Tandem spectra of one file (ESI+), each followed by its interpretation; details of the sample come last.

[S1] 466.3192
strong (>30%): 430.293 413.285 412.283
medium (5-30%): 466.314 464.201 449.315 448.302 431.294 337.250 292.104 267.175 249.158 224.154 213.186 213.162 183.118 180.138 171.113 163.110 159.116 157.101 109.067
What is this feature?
Ion formula C26H44NO6+; adduct and structure open. Confidence 0.95. Retention time: 3.1 min.

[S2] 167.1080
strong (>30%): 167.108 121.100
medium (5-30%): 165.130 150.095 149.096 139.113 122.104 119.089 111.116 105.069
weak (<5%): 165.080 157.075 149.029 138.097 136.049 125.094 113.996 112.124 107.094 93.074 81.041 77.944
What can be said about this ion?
Peaks explained: 149.096 C10H13O+, 121.100 C9H13+, 111.116 C8H15+. Ion formula C10H15O2+; adduct and structure open. Confidence 0.99. Retention time: 3.1 min.
Chance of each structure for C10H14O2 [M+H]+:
- Rotundifolone, CC(C)=C1CCC2(C)OC2C1=O: 12%
- Mintlactone, CC1=C2CCC(C)CC2OC1=O: 10%
- Wine lactone, CC1=CC2OC(=O)C(C)C2CC1: 8%
- C=C(C)C1CC(=O)C2(C)OC2C1: 8%
- none of these: 62%

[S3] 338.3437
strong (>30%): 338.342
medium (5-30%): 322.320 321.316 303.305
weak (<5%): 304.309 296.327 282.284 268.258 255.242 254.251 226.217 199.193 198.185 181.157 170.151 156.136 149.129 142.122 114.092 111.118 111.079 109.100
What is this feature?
Fragment formulas: 321.316 C22H41O+, 303.305 C22H39+. [M+H]+ of FA 22:1 amide, C22H43NO. Confidence 0.92. Retention time: 10.3 min.

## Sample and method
Sample origin: Cyanobacteria
Instrument: maXis
Preparation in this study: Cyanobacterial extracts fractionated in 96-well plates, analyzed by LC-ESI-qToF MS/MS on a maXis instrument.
Method: LC-ESI-qToF MS/MS, maXis
Dataset: Cyanobacteria
Accession: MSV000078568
